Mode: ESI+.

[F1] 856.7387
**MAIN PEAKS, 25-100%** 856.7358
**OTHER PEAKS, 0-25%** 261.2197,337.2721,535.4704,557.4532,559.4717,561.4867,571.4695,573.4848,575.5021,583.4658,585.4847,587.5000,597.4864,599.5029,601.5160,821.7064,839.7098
Level 3: TG 51:5 | C54H94O6 | [M+NH4]+. RT = 596 s.
Fragment ions: 856.7358 precursor; 839.7098 C54H95O6+ (loss of NH3); 601.5160 C39H69O4+; 599.5029 C39H67O4+; 597.4864 C39H65O4+; 587.5000 C38H67O4+; 585.4847 C38H65O4+; 575.5021 C37H67O4+; 573.4848 C37H65O4+; 571.4695 C37H63O4+; 561.4867 C36H65O4+; 559.4717 C36H63O4+; 557.4532 C36H61O4+; 535.4704 C34H63O4+; 337.2721 C21H37O3+; 261.2197 C18H29O+

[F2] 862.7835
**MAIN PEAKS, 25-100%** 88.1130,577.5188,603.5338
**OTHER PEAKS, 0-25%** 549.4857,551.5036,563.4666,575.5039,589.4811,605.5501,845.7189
Composition C54H104NO6+; not identified further. Class: Glycerolipids. (p = 0.98). RT = 594 s.
Fragment ions: 605.5501 C39H73O4+; 603.5338 C39H71O4+; 577.5188 C37H69O4+; 575.5039 C37H67O4+; 563.4666 C35H63O5+; 551.5036 C35H67O4+; 549.4857 C35H65O4+

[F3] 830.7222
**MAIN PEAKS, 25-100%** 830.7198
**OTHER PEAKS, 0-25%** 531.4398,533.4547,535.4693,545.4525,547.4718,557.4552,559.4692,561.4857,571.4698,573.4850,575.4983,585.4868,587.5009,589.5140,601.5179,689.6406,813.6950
Lipid: TG 49:4 (C52H92O6, [M+NH4]+). Only the total of carbons and double bonds is known. RT = 594 s.
Fragment ions: 830.7198 precursor; 813.6950 C52H93O6+ (loss of NH3); 689.6406 C45H85O4+; 601.5179 C39H69O4+; 589.5140 C38H69O4+; 587.5009 C38H67O4+; 585.4868 C38H65O4+; 575.4983 C37H67O4+; 573.4850 C37H65O4+; 571.4698 C37H63O4+; 561.4857 C36H65O4+; 559.4692 C36H63O4+; 557.4552 C36H61O4+; 547.4718 C35H63O4+; 545.4525 C35H61O4+; 535.4693 C34H63O4+; 533.4547 C34H61O4+; 531.4398 C34H59O4+

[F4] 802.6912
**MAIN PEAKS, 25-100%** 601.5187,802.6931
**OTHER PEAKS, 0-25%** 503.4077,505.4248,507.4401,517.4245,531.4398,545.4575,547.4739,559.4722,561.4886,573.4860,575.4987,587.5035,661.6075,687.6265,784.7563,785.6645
[M+NH4]+ of TG 47:4, C50H88O6 (rule-based lipid annotation). RT = 576 s.
Fragment ions: 802.6931 precursor; 785.6645 C50H89O6+ (loss of NH3); 687.6265 C45H83O4+; 661.6075 C43H81O4+; 601.5187 C39H69O4+; 587.5035 C38H67O4+; 575.4987 C37H67O4+; 573.4860 C37H65O4+; 561.4886 C36H65O4+; 559.4722 C36H63O4+; 547.4739 C35H63O4+; 545.4575 C35H61O4+; 531.4398 C34H59O4+; 517.4245 C33H57O4+; 507.4401 C32H59O4+; 505.4248 C32H57O4+; 503.4077 C32H55O4+

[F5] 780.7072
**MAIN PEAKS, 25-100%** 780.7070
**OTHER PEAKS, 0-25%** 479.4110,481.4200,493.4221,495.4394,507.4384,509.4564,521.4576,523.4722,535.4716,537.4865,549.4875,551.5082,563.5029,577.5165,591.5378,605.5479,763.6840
Lipid: TG 45:1 (C48H90O6, [M+NH4]+). Only the total of carbons and double bonds is known. RT = 599 s.
Fragment ions: 780.7070 precursor; 763.6840 C48H91O6+ (loss of NH3); 605.5479 C39H73O4+; 577.5165 C37H69O4+; 563.5029 C36H67O4+; 549.4875 C35H65O4+; 537.4865 C34H65O4+; 535.4716 C34H63O4+; 523.4722 C33H63O4+; 521.4576 C33H61O4+; 509.4564 C32H61O4+; 507.4384 C32H59O4+; 495.4394 C31H59O4+; 493.4221 C31H57O4+; 479.4110 C30H55O4+

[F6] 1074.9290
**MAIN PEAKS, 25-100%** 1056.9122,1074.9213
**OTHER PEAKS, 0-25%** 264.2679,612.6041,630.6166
C66H124NO9+; most likely C66H123NO9 as [M+H]+. No structure assigned. Class: Sphingolipids. (p = 0.96). RT = 595 s.
Chance of each structure for C66H123NO9 [M+H]+: 17% CCCCCCC=CCCCCCCCCCC(=O)OC1C(OCC(NC(=O)CCCCCCCCCCCCCC=CCCCCCCCC)C(O)C=CCCCCCCCCCCCCC)OC(CO)C(O)C1O (in silico); 83% none of these
Fragment ions: 1074.9213 precursor; 1056.9122 C66H122NO8+ (loss of H2O); 630.6166 C42H80NO2+; 612.6041 C42H78NO+; 264.2679 C18H34N+

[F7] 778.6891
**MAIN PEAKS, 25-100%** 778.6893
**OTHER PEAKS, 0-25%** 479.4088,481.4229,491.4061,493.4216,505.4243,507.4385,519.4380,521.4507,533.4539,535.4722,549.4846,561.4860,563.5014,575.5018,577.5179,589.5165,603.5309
triacylglycerol; TG 45:2; C48H88O6; [M+NH4]+. RT = 586 s.
Fragment ions: 778.6893 precursor; 603.5309 C39H71O4+; 589.5165 C38H69O4+; 577.5179 C37H69O4+; 575.5018 C37H67O4+; 563.5014 C36H67O4+; 561.4860 C36H65O4+; 549.4846 C35H65O4+; 535.4722 C34H63O4+; 533.4539 C34H61O4+; 519.4380 C33H59O4+; 507.4385 C32H59O4+; 505.4243 C32H57O4+; 493.4216 C31H57O4+; 491.4061 C31H55O4+; 481.4229 C30H57O4+; 479.4088 C30H55O4+

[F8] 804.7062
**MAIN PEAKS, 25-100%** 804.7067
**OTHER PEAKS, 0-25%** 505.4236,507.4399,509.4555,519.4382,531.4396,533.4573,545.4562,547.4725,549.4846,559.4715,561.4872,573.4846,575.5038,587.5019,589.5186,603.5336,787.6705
Composition C50H94NO6+; not identified further. Class: Glycerolipids. (p = 0.98). RT = 589 s.
Fragment ions: 804.7067 precursor; 603.5336 C39H71O4+; 589.5186 C38H69O4+; 587.5019 C38H67O4+; 575.5038 C37H67O4+; 573.4846 C37H65O4+; 561.4872 C36H65O4+; 559.4715 C36H63O4+; 549.4846 C35H65O4+; 547.4725 C35H63O4+; 545.4562 C35H61O4+; 533.4573 C34H61O4+; 531.4396 C34H59O4+; 519.4382 C33H59O4+; 509.4555 C32H61O4+; 507.4399 C32H59O4+; 505.4236 C32H57O4+

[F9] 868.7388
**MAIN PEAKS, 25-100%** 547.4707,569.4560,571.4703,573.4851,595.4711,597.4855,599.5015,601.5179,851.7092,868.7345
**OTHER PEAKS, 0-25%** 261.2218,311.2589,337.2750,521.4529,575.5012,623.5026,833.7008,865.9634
triacylglycerol; TG 52:6; C55H94O6; [M+NH4]+. RT = 592 s.
Fragment ions: 868.7345 precursor; 851.7092 C55H95O6+ (loss of NH3); 833.7008 C55H93O5+ (loss of H2O + NH3); 623.5026 C41H67O4+; 601.5179 C39H69O4+; 599.5015 C39H67O4+; 597.4855 C39H65O4+; 595.4711 C39H63O4+; 575.5012 C37H67O4+; 573.4851 C37H65O4+; 571.4703 C37H63O4+; 569.4560 C37H61O4+; 547.4707 C35H63O4+; 521.4529 C33H61O4+; 311.2589 C19H35O3+; 261.2218 C18H29O+

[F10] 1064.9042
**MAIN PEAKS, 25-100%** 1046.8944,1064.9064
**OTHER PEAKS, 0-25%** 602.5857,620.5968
C64H122NO10+; most likely C64H121NO10 as [M+H]+. No structure assigned. Class: Sphingolipids. (p = 0.98). RT = 588 s.
Chance of each structure for C64H121NO10 [M+H]+: 29% CCCCCCC=CCCCCCCCCCC(=O)OC1C(OCC(NC(=O)C(O)CCCCCCCCCCCCCCCCCCCC)C(O)C=CCCCCCCCCCCCCC)OC(CO)C(O)C1O; 71% none of these
Fragment ions: 1064.9064 precursor; 1046.8944 C64H120NO9+ (loss of H2O); 620.5968 C40H78NO3+; 602.5857 C40H76NO2+

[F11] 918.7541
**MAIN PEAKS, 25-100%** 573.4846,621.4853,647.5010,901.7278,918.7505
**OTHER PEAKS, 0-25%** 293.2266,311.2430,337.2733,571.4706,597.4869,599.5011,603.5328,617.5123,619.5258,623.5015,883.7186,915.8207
triacylglycerol; TG 56:9; C59H96O6; [M+NH4]+. RT = 593 s.
Fragment ions: 918.7505 precursor; 901.7278 C59H97O6+ (loss of NH3); 883.7186 C59H95O5+ (loss of H2O + NH3); 647.5010 C43H67O4+; 623.5015 C41H67O4+; 621.4853 C41H65O4+; 619.5258 C39H71O5+; 617.5123 C39H69O5+; 603.5328 C39H71O4+; 599.5011 C39H67O4+; 597.4869 C39H65O4+; 573.4846 C37H65O4+; 571.4706 C37H63O4+; 337.2733 C21H37O3+; 293.2266 C22H29+

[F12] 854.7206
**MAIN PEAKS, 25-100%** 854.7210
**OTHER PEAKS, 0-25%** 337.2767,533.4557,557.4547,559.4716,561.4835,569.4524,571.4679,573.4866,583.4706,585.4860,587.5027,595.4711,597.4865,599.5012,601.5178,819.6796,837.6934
[M+NH4]+ of TG 51:6, C54H92O6 (rule-based lipid annotation). RT = 584 s.
Fragment ions: 854.7210 precursor; 837.6934 C54H93O6+ (loss of NH3); 819.6796 C54H91O5+ (loss of H2O + NH3); 601.5178 C39H69O4+; 599.5012 C39H67O4+; 597.4865 C39H65O4+; 595.4711 C39H63O4+; 587.5027 C38H67O4+; 585.4860 C38H65O4+; 583.4706 C38H63O4+; 573.4866 C37H65O4+; 571.4679 C37H63O4+; 569.4524 C37H61O4+; 561.4835 C36H65O4+; 559.4716 C36H63O4+; 557.4547 C36H61O4+; 533.4557 C34H61O4+; 337.2767 C24H35N+•

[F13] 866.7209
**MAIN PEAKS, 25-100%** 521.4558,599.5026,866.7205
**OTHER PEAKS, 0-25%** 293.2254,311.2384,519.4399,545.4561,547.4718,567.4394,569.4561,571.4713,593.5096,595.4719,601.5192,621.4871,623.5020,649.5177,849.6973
Level 3: TG 52:7 | C55H92O6 | [M+NH4]+. RT = 586 s.
Fragment ions: 866.7205 precursor; 849.6973 C55H93O6+ (loss of NH3); 649.5177 C43H69O4+; 623.5020 C41H67O4+; 621.4871 C41H65O4+; 601.5192 C39H69O4+; 599.5026 C39H67O4+; 595.4719 C39H63O4+; 593.5096 C37H69O5+; 571.4713 C37H63O4+; 569.4561 C37H61O4+; 567.4394 C37H59O4+; 547.4718 C35H63O4+; 545.4561 C35H61O4+; 521.4558 C33H61O4+; 519.4399 C33H59O4+; 293.2254 C22H29+

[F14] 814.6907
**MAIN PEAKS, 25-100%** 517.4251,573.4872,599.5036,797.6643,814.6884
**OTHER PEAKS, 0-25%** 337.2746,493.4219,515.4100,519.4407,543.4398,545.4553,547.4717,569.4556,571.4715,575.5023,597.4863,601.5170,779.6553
Level 3: TG 48:5 | C51H88O6 | [M+NH4]+. RT = 572 s.
Fragment ions: 814.6884 precursor; 797.6643 C51H89O6+ (loss of NH3); 779.6553 C51H87O5+ (loss of H2O + NH3); 601.5170 C39H69O4+; 599.5036 C39H67O4+; 597.4863 C39H65O4+; 575.5023 C37H67O4+; 573.4872 C37H65O4+; 571.4715 C37H63O4+; 569.4556 C37H61O4+; 547.4717 C35H63O4+; 545.4553 C35H61O4+; 543.4398 C35H59O4+; 519.4407 C33H59O4+; 517.4251 C33H57O4+; 515.4100 C33H55O4+; 493.4219 C31H57O4+; 337.2746 C21H37O3+

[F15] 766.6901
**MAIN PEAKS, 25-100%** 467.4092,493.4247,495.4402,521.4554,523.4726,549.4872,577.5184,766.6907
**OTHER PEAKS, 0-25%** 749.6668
triacylglycerol; TG 44:1; C47H88O6; [M+NH4]+. RT = 589 s.
Fragment ions: 766.6907 precursor; 749.6668 C47H89O6+ (loss of NH3); 577.5184 C37H69O4+; 549.4872 C35H65O4+; 523.4726 C33H63O4+; 521.4554 C33H61O4+; 495.4402 C31H59O4+; 493.4247 C31H57O4+; 467.4092 C29H55O4+

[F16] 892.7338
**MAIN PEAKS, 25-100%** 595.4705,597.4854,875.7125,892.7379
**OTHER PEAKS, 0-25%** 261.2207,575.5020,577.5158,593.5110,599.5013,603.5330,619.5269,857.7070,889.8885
triacylglycerol; TG 54:8; C57H94O6; [M+NH4]+. RT = 580 s.
Fragment ions: 892.7379 precursor; 875.7125 C57H95O6+ (loss of NH3); 619.5269 C39H71O5+; 603.5330 C39H71O4+; 599.5013 C39H67O4+; 597.4854 C39H65O4+; 595.4705 C39H63O4+; 593.5110 C37H69O5+; 577.5158 C37H69O4+; 575.5020 C37H67O4+; 261.2207 C18H29O+

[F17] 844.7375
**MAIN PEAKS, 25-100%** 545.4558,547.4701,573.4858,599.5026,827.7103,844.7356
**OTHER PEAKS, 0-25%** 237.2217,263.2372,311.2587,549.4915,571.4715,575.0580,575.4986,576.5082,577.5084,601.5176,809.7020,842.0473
Lipid: TG 50:4 (C53H94O6, [M+NH4]+). RT = 594 s.
Fragment ions: 844.7356 precursor; 827.7103 C53H95O6+ (loss of NH3); 809.7020 C53H93O5+ (loss of H2O + NH3); 601.5176 C39H69O4+; 599.5026 C39H67O4+; 575.4986 C37H67O4+; 573.4858 C37H65O4+; 571.4715 C37H63O4+; 547.4701 C35H63O4+; 545.4558 C35H61O4+; 311.2587 C19H35O3+; 263.2372 C18H31O+; 237.2217 C16H29O+

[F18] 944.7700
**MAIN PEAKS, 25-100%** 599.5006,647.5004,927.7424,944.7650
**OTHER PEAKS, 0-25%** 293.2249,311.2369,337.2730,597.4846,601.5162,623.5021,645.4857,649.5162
[M+NH4]+ of TG 58:10, C61H98O6 (rule-based lipid annotation). Sum composition; the individual chains are not resolved. RT = 597 s.
Fragment ions: 944.7650 precursor; 927.7424 C61H99O6+ (loss of NH3); 649.5162 C43H69O4+; 647.5004 C43H67O4+; 645.4857 C43H65O4+; 623.5021 C41H67O4+; 601.5162 C39H69O4+; 599.5006 C39H67O4+; 597.4846 C39H65O4+; 337.2730 C21H37O3+; 311.2369 C22H31O+; 293.2249 C22H29+

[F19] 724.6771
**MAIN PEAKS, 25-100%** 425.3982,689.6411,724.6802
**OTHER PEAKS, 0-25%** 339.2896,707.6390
diacylglycerol; DG 18:1_24:0; C45H86O5; [M+NH4]+. Double-bond positions are not determined. RT = 584 s.
Fragment ions: 724.6802 precursor; 689.6411 C45H85O4+ (loss of H2O + NH3); 425.3982 C27H53O3+; 339.2896 C21H39O3+

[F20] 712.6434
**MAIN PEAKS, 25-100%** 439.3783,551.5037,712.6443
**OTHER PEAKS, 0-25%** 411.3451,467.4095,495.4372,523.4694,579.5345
[M+NH4]+ of TG 40:0, C43H82O6 (rule-based lipid annotation). RT = 571 s.
Fragment ions: 712.6443 precursor; 579.5345 C37H71O4+; 551.5037 C35H67O4+; 523.4694 C33H63O4+; 495.4372 C31H59O4+; 467.4095 C29H55O4+; 439.3783 C27H51O4+; 411.3451 C25H47O4+

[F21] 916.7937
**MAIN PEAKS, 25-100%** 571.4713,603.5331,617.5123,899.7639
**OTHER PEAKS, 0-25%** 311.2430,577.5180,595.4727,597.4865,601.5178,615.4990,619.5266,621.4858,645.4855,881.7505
C57H106NO7+; most likely C57H102O7 as [M+NH4]+. No structure assigned. Class: Glycerolipids. (p = 0.98). RT = 580 s.
Fragment ions: 899.7639 C57H103O7+ (loss of NH3); 881.7505 C57H101O6+ (loss of H2O + NH3); 619.5266 C39H71O5+; 617.5123 C39H69O5+; 615.4990 C39H67O5+; 603.5331 C39H71O4+; 601.5178 C39H69O4+; 577.5180 C37H69O4+; 571.4713 C37H63O4+

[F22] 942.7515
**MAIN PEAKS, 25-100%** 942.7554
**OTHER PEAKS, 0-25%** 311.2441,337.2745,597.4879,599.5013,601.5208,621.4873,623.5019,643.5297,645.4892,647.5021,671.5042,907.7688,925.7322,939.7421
Level 3: TG 58:11 | C61H96O6 | [M+NH4]+. RT = 587 s.
Fragment ions: 942.7554 precursor; 671.5042 C45H67O4+; 647.5021 C43H67O4+; 645.4892 C43H65O4+; 643.5297 C41H71O5+; 623.5019 C41H67O4+; 621.4873 C41H65O4+; 599.5013 C39H67O4+; 597.4879 C39H65O4+; 337.2745 C21H37O3+

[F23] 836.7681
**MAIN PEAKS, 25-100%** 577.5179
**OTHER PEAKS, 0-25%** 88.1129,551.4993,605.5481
Level 3: TG 49:1 | C52H98O6 | [M+NH4]+. RT = 592 s.
Fragment ions: 605.5481 C39H73O4+; 577.5179 C37H69O4+; 551.4993 C35H67O4+; 88.1129 C5H14N+

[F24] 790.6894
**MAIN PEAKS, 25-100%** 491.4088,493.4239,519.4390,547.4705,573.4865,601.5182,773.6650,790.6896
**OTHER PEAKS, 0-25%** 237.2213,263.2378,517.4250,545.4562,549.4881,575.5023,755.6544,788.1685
Lipid: TG 46:3 (C49H88O6, [M+NH4]+). RT = 576 s.
Fragment ions: 790.6896 precursor; 773.6650 C49H89O6+ (loss of NH3); 755.6544 C49H87O5+ (loss of H2O + NH3); 601.5182 C39H69O4+; 575.5023 C37H67O4+; 573.4865 C37H65O4+; 549.4881 C35H65O4+; 547.4705 C35H63O4+; 545.4562 C35H61O4+; 519.4390 C33H59O4+; 517.4250 C33H57O4+; 493.4239 C31H57O4+; 491.4088 C31H55O4+; 263.2378 C18H31O+; 237.2213 C16H29O+

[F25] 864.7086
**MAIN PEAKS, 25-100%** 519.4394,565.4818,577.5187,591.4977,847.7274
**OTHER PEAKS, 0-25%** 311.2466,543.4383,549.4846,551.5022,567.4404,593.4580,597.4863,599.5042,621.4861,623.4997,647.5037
Ion formula probably C55H94NO6+. RT = 575 s.
Fragment ions: 647.5037 C43H67O4+; 623.4997 C41H67O4+; 621.4861 C41H65O4+; 597.4863 C39H65O4+; 593.4580 C39H61O4+; 591.4977 C37H67O5+; 577.5187 C37H69O4+; 567.4404 C37H59O4+; 565.4818 C35H65O5+; 551.5022 C35H67O4+; 549.4846 C35H65O4+; 543.4383 C35H59O4+; 519.4394 C33H59O4+

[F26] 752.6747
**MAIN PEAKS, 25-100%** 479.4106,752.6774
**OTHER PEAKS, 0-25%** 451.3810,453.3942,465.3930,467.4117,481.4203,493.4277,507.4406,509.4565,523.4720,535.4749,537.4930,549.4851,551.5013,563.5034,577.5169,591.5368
[M+NH4]+ of TG 43:1, C46H86O6 (rule-based lipid annotation). RT = 584 s.
Fragment ions: 752.6774 precursor; 591.5368 C38H71O4+; 577.5169 C37H69O4+; 563.5034 C36H67O4+; 551.5013 C35H67O4+; 549.4851 C35H65O4+; 523.4720 C33H63O4+; 509.4565 C32H61O4+; 507.4406 C32H59O4+; 481.4203 C30H57O4+; 479.4106 C30H55O4+; 465.3930 C29H53O4+; 453.3942 C28H53O4+

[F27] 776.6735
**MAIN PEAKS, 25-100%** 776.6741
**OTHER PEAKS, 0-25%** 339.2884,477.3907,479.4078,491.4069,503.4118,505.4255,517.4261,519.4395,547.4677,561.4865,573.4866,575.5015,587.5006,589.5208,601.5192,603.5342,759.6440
triacylglycerol; TG 45:3; C48H86O6; [M+NH4]+. Sum composition; the individual chains are not resolved. RT = 572 s.
Fragment ions: 776.6741 precursor; 759.6440 C48H87O6+ (loss of NH3); 603.5342 C39H71O4+; 601.5192 C39H69O4+; 589.5208 C38H69O4+; 587.5006 C38H67O4+; 575.5015 C37H67O4+; 573.4866 C37H65O4+; 561.4865 C36H65O4+; 547.4677 C35H63O4+; 519.4395 C33H59O4+; 517.4261 C33H57O4+; 505.4255 C32H57O4+; 491.4069 C31H55O4+; 479.4078 C30H55O4+; 477.3907 C30H53O4+; 339.2884 C21H39O3+

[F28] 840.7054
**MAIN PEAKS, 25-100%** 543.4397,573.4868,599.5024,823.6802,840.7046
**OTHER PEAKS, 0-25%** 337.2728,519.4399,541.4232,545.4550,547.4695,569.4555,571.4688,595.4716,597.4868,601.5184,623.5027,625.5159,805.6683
triacylglycerol; TG 50:6; C53H90O6; [M+NH4]+. RT = 576 s.
Fragment ions: 840.7046 precursor; 823.6802 C53H91O6+ (loss of NH3); 805.6683 C53H89O5+ (loss of H2O + NH3); 625.5159 C41H69O4+; 623.5027 C41H67O4+; 601.5184 C39H69O4+; 599.5024 C39H67O4+; 597.4868 C39H65O4+; 595.4716 C39H63O4+; 573.4868 C37H65O4+; 571.4688 C37H63O4+; 569.4555 C37H61O4+; 547.4695 C35H63O4+; 545.4550 C35H61O4+; 543.4397 C35H59O4+; 541.4232 C35H57O4+; 519.4399 C33H59O4+; 337.2728 C21H37O3+

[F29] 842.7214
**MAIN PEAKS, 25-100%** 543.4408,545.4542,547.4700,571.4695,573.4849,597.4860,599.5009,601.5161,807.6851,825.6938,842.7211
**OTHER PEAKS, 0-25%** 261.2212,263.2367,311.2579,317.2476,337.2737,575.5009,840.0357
Lipid: TG 50:5 (C53H92O6, [M+NH4]+). RT = 584 s.
Fragment ions: 842.7211 precursor; 825.6938 C53H93O6+ (loss of NH3); 807.6851 C53H91O5+ (loss of H2O + NH3); 601.5161 C39H69O4+; 599.5009 C39H67O4+; 597.4860 C39H65O4+; 575.5009 C37H67O4+; 573.4849 C37H65O4+; 571.4695 C37H63O4+; 547.4700 C35H63O4+; 545.4542 C35H61O4+; 543.4408 C35H59O4+; 337.2737 C21H37O3+; 317.2476 C21H33O2+; 311.2579 C19H35O3+; 263.2367 C18H31O+; 261.2212 C18H29O+

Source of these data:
Organism or sample type: Mus musculus
Sample metadata: treatment: high-fat diet; strain: C57BL/6; time: 24 weeks of age; material: sciatic nerve
Data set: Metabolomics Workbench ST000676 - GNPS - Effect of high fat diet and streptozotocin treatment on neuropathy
